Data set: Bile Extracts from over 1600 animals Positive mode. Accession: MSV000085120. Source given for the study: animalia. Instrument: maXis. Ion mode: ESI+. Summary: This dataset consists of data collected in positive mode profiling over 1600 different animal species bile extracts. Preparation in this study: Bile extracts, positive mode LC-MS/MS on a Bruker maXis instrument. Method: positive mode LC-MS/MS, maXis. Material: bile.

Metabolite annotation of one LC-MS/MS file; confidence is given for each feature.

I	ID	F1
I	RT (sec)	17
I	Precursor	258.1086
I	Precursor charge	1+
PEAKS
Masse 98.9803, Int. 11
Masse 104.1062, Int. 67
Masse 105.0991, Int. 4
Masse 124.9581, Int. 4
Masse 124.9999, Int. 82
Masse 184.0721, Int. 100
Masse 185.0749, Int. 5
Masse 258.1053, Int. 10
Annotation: Level 3: C8H20NO6P | [M+H]+ | Glycero-3-phosphocholine or isomer | C[N+](C)(C)CCOP(=O)([O-])OCC(O)CO. Class: Lipids and lipid-like molecules > Glycerophospholipids.
Peak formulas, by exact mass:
  184.0721 C5H15NO4P+
  124.9999 C2H6O4P+
  104.1062 C5H14NO+

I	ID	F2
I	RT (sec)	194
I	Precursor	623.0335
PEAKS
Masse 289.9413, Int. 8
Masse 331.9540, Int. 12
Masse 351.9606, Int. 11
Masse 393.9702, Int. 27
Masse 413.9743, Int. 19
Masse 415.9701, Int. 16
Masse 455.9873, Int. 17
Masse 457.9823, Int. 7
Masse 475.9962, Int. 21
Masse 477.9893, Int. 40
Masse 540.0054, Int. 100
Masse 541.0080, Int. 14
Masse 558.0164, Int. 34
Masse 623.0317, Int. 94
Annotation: No confident match or formula.

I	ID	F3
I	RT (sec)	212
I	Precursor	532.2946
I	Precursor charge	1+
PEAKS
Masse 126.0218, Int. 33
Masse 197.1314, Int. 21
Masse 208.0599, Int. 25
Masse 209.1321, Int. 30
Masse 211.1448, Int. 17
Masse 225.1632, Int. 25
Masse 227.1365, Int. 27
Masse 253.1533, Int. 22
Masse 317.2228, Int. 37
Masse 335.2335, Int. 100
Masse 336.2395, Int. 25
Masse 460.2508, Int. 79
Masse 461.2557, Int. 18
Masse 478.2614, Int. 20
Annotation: Ion C26H46NO8S+, likely [M+H]+ of C26H45NO8S; structure open. Class: Steroids and steroid derivatives.
Chance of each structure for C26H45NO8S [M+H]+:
  CC(CCC(=O)NCCS(=O)(=O)O)C1CCC2(O)C3C(O)CC4CC(O)CC(O)C4(C)C3CCC12C 0.04
  CC(CCC(=O)NCCS(=O)(=O)O)C1CCC2C3C(O)C(O)C4CC(O)CCC4(C)C3CC(O)C12C (in silico) 0.03
  CC(CCC(=O)NCCS(=O)(=O)O)C1CCC2C3C(O)CC4CC(O)CC(O)C4(C)C3CC(O)C12C (in silico) 0.03
  not listed 0.90
Peak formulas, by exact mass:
  478.2614 C26H40NO5S+
  460.2508 C26H38NO4S+
  335.2335 C24H31O+
  317.2228 C24H29+
  225.1632 C17H21+
  209.1321 C16H17+
  208.0599 C10H10NO4+
  197.1314 C15H17+
  126.0218 C2H8NO3S+

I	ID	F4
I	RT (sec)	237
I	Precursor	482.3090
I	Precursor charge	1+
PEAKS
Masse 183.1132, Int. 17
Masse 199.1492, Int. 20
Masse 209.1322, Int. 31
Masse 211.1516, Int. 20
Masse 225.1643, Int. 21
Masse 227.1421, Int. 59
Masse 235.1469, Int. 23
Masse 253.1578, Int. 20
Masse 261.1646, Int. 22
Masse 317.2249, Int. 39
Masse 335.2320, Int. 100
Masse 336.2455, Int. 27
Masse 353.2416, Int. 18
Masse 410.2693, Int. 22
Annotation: Ion C26H44NO7+, likely [M+H]+ of C26H43NO7; structure open. Class: Steroids and steroid derivatives.
Chance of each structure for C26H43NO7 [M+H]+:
  CC(CCC(=O)NCC(=O)O)C1CCC2C3C(O)CC4C(O)C(O)CCC4(C)C3CC(O)C12C 0.06
  CC(CCC(=O)NCC(=O)O)C1CCC2C3C(O)C(O)C4CC(O)CCC4(C)C3CC(O)C12C (in silico) 0.05
  CC(CCC(=O)NCC(=O)O)C1CCC2C3C(O)CC4CC(O)CC(O)C4(C)C3CC(O)C12C (in silico) 0.03
  not listed 0.86
Peak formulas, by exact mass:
  410.2693 C26H36NO3+
  317.2249 C24H29+
  261.1646 C20H21+
  253.1578 C18H21O+
  235.1469 C18H19+
  227.1421 C16H19O+
  225.1643 C17H21+
  209.1322 C16H17+
  199.1492 C15H19+

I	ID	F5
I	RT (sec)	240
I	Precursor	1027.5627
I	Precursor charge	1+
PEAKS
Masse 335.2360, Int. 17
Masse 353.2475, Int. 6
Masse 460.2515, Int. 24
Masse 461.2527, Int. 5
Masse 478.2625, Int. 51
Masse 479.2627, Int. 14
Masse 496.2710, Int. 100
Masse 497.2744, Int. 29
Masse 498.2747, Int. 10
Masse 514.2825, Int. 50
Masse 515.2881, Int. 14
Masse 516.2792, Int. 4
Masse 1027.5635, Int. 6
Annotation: Ion formula C52H87N2O14S2+; adduct and structure open. Class: Steroids and steroid derivatives.

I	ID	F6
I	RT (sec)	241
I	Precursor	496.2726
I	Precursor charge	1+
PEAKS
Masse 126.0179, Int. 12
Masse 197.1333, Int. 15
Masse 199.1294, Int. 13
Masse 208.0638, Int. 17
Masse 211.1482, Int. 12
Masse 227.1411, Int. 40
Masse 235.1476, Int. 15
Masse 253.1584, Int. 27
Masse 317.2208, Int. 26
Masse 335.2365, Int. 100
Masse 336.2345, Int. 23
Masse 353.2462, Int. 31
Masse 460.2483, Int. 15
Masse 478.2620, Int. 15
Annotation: Ion formula C26H42NO6S+; adduct and structure open. Class: Steroids and steroid derivatives.
Peak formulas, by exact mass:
  478.2620 C26H40NO5S+
  460.2483 C26H38NO4S+
  253.1584 C18H21O+
  235.1476 C18H19+
  227.1411 C16H19O+
  211.1482 C16H19+
  208.0638 C7H14NO4S+
  126.0179 C5H4NO3+

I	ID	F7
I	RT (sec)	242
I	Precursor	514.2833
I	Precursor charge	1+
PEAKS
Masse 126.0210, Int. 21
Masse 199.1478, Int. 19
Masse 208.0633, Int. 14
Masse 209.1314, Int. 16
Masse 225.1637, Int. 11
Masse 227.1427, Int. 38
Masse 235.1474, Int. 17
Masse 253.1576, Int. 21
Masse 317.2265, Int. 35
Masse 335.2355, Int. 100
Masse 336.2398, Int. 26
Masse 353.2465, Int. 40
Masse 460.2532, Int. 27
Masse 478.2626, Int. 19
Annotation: Ion formula C26H44NO7S+; adduct and structure open. Class: Steroids and steroid derivatives.
Peak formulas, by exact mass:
  478.2626 C26H40NO5S+
  460.2532 C26H38NO4S+
  335.2355 C24H31O+
  253.1576 C18H21O+
  235.1474 C18H19+
  227.1427 C16H19O+
  225.1637 C17H21+
  209.1314 C16H17+
  208.0633 C7H14NO4S+
  199.1478 C15H19+
  126.0210 C2H8NO3S+

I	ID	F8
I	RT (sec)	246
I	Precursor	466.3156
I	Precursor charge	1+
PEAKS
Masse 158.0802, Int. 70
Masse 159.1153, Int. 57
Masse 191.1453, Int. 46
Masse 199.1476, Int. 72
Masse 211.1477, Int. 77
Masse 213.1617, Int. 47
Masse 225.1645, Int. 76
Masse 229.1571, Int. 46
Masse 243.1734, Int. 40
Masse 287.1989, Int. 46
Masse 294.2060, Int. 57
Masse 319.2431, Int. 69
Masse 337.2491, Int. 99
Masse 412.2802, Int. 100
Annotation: [M+H]+ of C26H43NO6. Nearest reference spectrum glycocholic acid, CC(CCC(=O)NCC(=O)O)C1CCC2C3C(O)CC4CC(O)CCC4(C)C3CC(O)C12C; the fit is partial, so an isomer is as likely. Belongs to Lipids and lipid-like molecules > Steroids and steroid derivatives.
Peak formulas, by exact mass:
  337.2491 C24H33O+
  319.2431 C24H31+
  243.1734 C17H23O+
  229.1571 C16H21O+
  225.1645 C17H21+
  213.1617 C16H21+
  211.1477 C16H19+
  199.1476 C15H19+
  159.1153 C12H15+
  158.0802 C7H12NO3+

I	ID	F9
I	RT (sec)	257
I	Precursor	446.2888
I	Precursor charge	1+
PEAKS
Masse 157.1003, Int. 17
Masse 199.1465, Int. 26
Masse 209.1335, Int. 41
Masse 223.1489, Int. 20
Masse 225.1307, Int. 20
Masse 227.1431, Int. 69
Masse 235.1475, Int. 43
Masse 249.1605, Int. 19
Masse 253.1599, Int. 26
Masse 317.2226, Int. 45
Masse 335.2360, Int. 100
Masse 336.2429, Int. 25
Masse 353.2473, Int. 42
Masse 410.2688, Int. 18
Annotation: Ion formula C26H40NO5+; adduct and structure open. Class: Steroids and steroid derivatives.
Peak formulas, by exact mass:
  410.2688 C26H36NO3+
  353.2473 C24H33O2+
  335.2360 C24H31O+
  317.2226 C24H29+
  253.1599 C18H21O+
  235.1475 C18H19+
  227.1431 C16H19O+
  223.1489 C17H19+
  209.1335 C16H17+
  199.1465 C15H19+
  157.1003 C12H13+

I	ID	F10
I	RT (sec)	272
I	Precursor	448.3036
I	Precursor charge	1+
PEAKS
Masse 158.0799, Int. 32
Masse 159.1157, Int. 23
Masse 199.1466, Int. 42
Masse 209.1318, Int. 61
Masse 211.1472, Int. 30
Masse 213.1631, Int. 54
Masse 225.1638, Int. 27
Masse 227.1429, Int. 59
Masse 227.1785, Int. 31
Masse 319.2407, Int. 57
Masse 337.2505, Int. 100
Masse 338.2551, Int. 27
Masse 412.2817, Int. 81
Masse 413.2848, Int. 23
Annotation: Ion formula C26H42NO5+; adduct and structure open. Class: Steroids and steroid derivatives.
Peak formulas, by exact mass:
  412.2817 C26H38NO3+
  337.2505 C24H33O+
  319.2407 C24H31+
  227.1785 C17H23+
  227.1429 C16H19O+
  225.1638 C17H21+
  213.1631 C16H21+
  211.1472 C16H19+
  209.1318 C16H17+
  199.1466 C15H19+
  159.1157 C12H15+
  158.0799 C7H12NO3+

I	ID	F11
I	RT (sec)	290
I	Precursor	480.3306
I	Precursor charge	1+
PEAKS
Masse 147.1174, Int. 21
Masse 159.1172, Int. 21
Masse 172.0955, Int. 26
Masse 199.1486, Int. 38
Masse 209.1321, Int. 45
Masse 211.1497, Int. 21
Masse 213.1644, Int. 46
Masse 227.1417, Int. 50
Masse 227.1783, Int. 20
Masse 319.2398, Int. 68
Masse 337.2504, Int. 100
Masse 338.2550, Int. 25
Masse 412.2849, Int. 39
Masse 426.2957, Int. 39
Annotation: [M+H]+ of C27H45NO6. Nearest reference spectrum Ala-CA, CC(NC(=O)CCC(C)C1CCC2C3C(O)CC4CC(O)CCC4(C)C3CC(O)C12C)C(=O)O; the fit is partial, so an isomer is as likely.
Peak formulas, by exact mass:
  337.2504 C24H33O+
  319.2398 C24H31+
  227.1783 C17H23+
  227.1417 C16H19O+
  213.1644 C16H21+
  211.1497 C16H19+
  209.1321 C16H17+
  199.1486 C15H19+
  172.0955 C8H14NO3+
  159.1172 C12H15+
  147.1174 C11H15+

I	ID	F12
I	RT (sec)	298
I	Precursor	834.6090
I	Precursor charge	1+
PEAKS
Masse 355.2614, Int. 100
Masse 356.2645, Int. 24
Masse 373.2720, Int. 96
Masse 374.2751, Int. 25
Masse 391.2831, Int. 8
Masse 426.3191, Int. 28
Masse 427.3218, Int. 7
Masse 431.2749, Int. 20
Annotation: Ion formula C48H84NO10+; adduct and structure open. Class: Steroids and steroid derivatives.
Peak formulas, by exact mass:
  391.2831 C24H39O4+
  373.2720 C24H37O3+
  355.2614 C24H35O2+

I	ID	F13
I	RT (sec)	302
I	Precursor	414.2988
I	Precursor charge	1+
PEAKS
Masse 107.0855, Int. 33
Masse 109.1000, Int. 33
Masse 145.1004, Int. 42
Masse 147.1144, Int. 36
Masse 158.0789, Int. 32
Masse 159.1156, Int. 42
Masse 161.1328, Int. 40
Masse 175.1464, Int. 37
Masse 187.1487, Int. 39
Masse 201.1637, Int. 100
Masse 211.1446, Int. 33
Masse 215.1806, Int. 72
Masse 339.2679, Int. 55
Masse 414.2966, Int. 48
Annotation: Ion formula C26H40NO3+; adduct and structure open. Class: Steroids and steroid derivatives.
Peak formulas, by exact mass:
  414.2966 C26H40NO3+ precursor
  339.2679 C24H35O+
  215.1806 C16H23+
  201.1637 C15H21+
  187.1487 C14H19+
  175.1464 C13H19+
  161.1328 C12H17+
  159.1156 C12H15+
  145.1004 C11H13+
  109.1000 C8H13+
  107.0855 C8H11+

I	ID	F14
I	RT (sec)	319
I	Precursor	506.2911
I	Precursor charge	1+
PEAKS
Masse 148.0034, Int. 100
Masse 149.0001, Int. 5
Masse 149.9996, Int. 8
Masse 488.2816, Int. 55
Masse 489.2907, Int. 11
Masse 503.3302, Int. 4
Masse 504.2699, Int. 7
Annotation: Tentative: Taurolithocholic acid (C26H45NO5S, [M+Na]+), CC(CCC(=O)NCCS(=O)(=O)O)C1CCC2C3CCC4CC(O)CCC4(C)C3CCC12C, or a close isomer. Ambiguous: CC(CCC(=O)NCCS(=O)(=O)O)C1CCC2C3CCC4CCCCC4(C)C3CC(O)C12C fits too. Compound class: Steroids and steroid derivatives.
Peak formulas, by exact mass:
  488.2816 C26H43NNaO4S+

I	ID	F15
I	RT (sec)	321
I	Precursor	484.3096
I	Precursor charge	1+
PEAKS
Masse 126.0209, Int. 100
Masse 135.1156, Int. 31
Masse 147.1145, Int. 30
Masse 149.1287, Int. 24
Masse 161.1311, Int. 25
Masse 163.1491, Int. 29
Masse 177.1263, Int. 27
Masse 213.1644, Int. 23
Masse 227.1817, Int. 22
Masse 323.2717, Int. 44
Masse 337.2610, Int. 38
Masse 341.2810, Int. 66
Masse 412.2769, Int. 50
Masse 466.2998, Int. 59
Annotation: [M+H]+ of C26H45NO5S. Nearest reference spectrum Taurolithocholic acid, CC(CCC(=O)NCCS(=O)(=O)O)C1CCC2C3CCC4CC(O)CCC4(C)C3CCC12C; the fit is partial, so an isomer is as likely. Could also be CC(CCC(=O)NCCS(=O)(=O)O)C1CCC2C3CCC4CCCCC4(C)C3CC(O)C12C. Class: Lipids and lipid-like molecules / Steroids and steroid derivatives.
Peak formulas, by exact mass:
  466.2998 C26H44NO4S+
  341.2810 C24H37O+
  323.2717 C24H35+
  227.1817 C14H27S+
  177.1263 C12H17O+
  163.1491 C12H19+
  161.1311 C12H17+
  135.1156 C10H15+
  126.0209 C2H8NO3S+

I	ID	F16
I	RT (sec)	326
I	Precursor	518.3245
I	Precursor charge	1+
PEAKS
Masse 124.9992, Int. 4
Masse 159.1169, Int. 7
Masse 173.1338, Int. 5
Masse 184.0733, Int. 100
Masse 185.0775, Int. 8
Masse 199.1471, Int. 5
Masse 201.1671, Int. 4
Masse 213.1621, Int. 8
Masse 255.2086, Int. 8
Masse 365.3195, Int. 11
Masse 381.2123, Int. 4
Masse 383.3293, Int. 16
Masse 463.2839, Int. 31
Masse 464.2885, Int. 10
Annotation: [M+H]+ of LPC 18:3, C26H48NO7P (rule-based lipid annotation).
Peak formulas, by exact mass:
  255.2086 C19H27+
  213.1621 C16H21+
  199.1471 C15H19+
  173.1338 C13H17+
  159.1169 C12H15+
  124.9992 C2H6O4P+

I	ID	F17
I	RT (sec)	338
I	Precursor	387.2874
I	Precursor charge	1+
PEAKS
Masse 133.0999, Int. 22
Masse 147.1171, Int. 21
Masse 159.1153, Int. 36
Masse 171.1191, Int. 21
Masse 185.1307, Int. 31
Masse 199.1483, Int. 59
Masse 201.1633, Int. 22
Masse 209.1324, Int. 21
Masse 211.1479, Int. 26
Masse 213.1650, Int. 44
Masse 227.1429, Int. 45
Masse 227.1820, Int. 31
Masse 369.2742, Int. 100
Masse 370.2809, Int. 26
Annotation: Ion formula C25H39O3+; adduct and structure open. Class: Steroids and steroid derivatives.
Peak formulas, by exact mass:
  369.2742 C25H37O2+
  227.1429 C16H19O+
  213.1650 C16H21+
  211.1479 C16H19+
  209.1324 C16H17+
  201.1633 C15H21+
  199.1483 C15H19+
  185.1307 C14H17+
  159.1153 C12H15+
  147.1171 C11H15+
  133.0999 C10H13+

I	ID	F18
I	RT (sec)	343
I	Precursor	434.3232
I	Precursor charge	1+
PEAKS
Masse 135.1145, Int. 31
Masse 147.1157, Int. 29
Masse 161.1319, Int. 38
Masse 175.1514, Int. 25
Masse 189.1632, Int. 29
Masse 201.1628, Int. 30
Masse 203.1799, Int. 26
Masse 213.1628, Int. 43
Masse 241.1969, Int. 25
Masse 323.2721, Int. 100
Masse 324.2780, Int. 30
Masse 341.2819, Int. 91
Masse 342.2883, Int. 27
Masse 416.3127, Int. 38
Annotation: C26H43NO4, [M+H]+: Glycolithocholic acid or an isomer (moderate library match). CC(CCC(=O)NCC(=O)O)C1CCC2C3CCC4CC(O)CCC4(C)C3CCC12C. Belongs to Steroids and steroid derivatives.
Peak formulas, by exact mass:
  416.3127 C26H42NO3+
  341.2819 C24H37O+
  323.2721 C24H35+
  241.1969 C18H25+
  213.1628 C16H21+
  203.1799 C15H23+
  201.1628 C15H21+
  189.1632 C14H21+
  161.1319 C12H17+
  147.1157 C11H15+

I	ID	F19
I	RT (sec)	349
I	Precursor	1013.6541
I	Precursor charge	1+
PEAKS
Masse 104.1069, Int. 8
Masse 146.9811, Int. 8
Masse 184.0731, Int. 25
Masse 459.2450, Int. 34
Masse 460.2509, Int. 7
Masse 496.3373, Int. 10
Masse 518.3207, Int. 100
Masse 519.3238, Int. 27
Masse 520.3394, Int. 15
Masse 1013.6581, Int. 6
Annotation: Ion formula C48H100N2NaO14P2+; adduct and structure open. Class: Glycerophospholipids.
Peak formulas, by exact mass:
  1013.6581 C48H100N2NaO14P2+ precursor
  104.1069 C5H14NO+

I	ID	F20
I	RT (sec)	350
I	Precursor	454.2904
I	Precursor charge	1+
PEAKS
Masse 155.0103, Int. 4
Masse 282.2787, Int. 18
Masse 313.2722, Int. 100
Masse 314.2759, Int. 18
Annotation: lysophosphatidylethanolamine; LPE 16:0; C21H44NO7P; [M+H]+.
Peak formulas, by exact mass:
  313.2722 C19H37O3+
  282.2787 C18H36NO+
  155.0103 C3H8O5P+

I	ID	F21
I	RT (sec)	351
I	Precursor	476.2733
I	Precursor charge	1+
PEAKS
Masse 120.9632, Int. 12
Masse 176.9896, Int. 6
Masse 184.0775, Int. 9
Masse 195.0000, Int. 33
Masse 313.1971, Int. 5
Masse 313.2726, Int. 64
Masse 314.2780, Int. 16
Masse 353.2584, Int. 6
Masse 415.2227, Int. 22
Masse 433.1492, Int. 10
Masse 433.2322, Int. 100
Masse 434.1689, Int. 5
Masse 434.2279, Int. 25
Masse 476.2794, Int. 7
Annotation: [M+Na]+ of C21H44NO7P. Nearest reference: LPE 16:0; the fit is partial. Belongs to lysophosphatidylethanolamine.
Peak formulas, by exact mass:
  433.2322 C19H39NaO7P+
  415.2227 C19H37NaO6P+
  313.2726 C19H37O3+

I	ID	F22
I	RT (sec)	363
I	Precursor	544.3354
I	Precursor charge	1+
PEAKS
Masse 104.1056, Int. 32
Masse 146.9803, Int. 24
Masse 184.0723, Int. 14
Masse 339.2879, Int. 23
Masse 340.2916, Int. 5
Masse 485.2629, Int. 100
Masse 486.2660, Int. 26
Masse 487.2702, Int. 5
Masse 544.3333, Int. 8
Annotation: Ion C26H52NNaO7P+, likely [M+Na]+ of C26H52NO7P; structure open. Class: Glycerophospholipids.
Peak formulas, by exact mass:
  544.3333 C26H52NNaO7P+ precursor
  485.2629 C23H43NaO7P+
  146.9803 C2H5NaO4P+
  104.1056 C5H14NO+

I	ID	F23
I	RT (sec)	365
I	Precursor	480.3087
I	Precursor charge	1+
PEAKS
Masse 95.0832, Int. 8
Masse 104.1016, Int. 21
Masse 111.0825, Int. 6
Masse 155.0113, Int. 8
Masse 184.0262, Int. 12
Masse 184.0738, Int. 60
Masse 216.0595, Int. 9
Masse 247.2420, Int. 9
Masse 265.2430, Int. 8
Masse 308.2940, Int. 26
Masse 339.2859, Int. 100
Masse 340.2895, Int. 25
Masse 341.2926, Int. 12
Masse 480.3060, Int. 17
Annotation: Ion formula C23H47NO7P+; adduct and structure open. Class: Glycerophospholipids.
Peak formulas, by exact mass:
  480.3060 C23H47NO7P+ precursor
  339.2859 C21H39O3+
  308.2940 C20H38NO+
  247.2420 C18H31+

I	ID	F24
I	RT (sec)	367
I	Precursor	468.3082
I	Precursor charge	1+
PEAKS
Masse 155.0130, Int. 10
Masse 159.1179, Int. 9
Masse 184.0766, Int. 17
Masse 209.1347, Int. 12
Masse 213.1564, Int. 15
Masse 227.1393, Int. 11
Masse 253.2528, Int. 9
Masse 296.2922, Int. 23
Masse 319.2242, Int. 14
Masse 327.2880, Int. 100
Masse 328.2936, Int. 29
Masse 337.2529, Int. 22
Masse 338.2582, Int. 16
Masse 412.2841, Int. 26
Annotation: Ion formula C22H47NO7P+; adduct and structure open. Class: Glycerophospholipids.
Peak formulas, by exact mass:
  412.2841 C19H43NO6P+
  327.2880 C20H39O3+
  319.2242 C20H31O3+
  296.2922 C19H38NO+
  253.2528 C17H33O+
  227.1393 C9H24O4P+
  184.0766 C12H10NO+
  159.1179 C12H15+

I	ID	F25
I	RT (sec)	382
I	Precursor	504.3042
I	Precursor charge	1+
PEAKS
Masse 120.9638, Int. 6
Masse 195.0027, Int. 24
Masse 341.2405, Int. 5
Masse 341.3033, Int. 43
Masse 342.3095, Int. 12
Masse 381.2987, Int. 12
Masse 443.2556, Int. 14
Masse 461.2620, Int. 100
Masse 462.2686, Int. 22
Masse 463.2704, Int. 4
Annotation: C23H48NO7P, [M+Na]+: LPE 18:0 or an isomer (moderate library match). Compound class: lysophosphatidylethanolamine.
Peak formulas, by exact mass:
  461.2620 C21H43NaO7P+
  443.2556 C21H41NaO6P+
  381.2987 C21H42NaO4+
  341.3033 C21H41O3+

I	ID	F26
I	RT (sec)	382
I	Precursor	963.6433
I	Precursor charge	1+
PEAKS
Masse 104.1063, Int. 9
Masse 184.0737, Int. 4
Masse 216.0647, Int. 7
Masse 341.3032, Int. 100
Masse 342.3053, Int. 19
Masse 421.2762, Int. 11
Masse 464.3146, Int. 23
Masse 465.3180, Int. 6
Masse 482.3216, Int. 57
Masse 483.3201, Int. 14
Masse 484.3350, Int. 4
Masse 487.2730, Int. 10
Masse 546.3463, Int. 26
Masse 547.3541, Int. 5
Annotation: Ion formula C46H97N2O14P2+; adduct and structure open. Class: Glycerophospholipids.
Peak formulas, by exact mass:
  104.1063 C5H14NO+

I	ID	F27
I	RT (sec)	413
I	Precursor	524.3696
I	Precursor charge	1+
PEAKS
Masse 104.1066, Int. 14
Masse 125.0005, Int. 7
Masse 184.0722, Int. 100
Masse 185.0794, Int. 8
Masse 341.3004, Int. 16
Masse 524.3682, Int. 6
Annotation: lysophosphatidylcholine; LPC 18:0; C26H54NO7P; [M+H]+.
Peak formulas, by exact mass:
  524.3682 C26H55NO7P+ precursor
  341.3004 C21H41O3+
  185.0794 C9H13O4+
  184.0722 C5H15NO4P+
  125.0005 C2H6O4P+
  104.1066 C5H14NO+

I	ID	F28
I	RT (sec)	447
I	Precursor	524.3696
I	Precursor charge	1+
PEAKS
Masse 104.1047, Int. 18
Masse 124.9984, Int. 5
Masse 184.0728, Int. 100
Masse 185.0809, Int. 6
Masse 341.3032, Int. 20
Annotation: Ion formula C26H55NO7P+; adduct and structure open. Class: Glycerophospholipids.
Peak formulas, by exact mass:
  341.3032 C21H41O3+
  185.0809 C9H13O4+
  184.0728 C5H15NO4P+
  124.9984 C2H6O4P+

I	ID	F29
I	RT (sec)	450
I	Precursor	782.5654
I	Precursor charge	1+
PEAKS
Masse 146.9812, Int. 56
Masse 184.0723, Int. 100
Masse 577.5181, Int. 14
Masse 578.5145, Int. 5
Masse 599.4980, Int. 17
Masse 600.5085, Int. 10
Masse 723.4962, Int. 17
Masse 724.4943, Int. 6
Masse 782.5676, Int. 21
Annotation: Ion formula C42H82NNaO8P+; adduct and structure open. Class: Glycerophospholipids.
Peak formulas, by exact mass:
  724.4943 C38H72NNaO8P+
  723.4962 C39H73NaO8P+
  146.9812 C2H5NaO4P+

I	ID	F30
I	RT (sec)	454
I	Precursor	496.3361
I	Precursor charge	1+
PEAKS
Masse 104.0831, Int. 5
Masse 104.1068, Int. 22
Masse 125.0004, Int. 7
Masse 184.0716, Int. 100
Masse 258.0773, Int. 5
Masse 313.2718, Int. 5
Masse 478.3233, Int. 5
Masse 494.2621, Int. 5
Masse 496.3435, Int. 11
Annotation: Lipid: LPC 16:0 (C24H50NO7P, [M+H]+).
Peak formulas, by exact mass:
  496.3435 C24H51NO7P+ precursor
  478.3233 C24H49NO6P+
  313.2718 C19H37O3+
  184.0716 C5H15NO4P+
  125.0004 C2H6O4P+
  104.1068 C5H14NO+

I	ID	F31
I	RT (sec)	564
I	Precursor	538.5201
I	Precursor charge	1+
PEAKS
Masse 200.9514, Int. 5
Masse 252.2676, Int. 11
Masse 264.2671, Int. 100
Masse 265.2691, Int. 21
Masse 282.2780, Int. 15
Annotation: ceramide; Cer 18:1;O2/16:0; C34H67NO3; [M+H]+.
Peak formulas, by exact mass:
  282.2780 C18H36NO+
  264.2671 C18H34N+
  252.2676 C17H34N+

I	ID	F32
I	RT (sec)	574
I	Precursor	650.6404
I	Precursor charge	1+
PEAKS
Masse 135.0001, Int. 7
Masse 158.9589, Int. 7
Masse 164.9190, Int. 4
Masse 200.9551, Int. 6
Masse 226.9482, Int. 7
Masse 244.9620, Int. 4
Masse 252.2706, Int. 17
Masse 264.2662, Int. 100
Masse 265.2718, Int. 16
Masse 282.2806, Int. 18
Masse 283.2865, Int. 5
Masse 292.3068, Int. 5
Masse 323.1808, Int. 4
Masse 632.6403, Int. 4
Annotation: Cer 18:1;O2/24:0, C42H83NO3, [M+H]+; ceramide by its class-specific fragments.
Peak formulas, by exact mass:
  282.2806 C18H36NO+
  264.2662 C18H34N+
  252.2706 C17H34N+

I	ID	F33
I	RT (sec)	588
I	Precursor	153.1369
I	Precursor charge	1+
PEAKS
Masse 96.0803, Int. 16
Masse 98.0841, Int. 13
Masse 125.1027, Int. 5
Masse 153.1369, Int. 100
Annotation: Ion formula C9H17N2+; adduct and structure open. Class: Azepanes.
Peak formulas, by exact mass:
  153.1369 C9H17N2+ precursor
  96.0803 C6H10N+
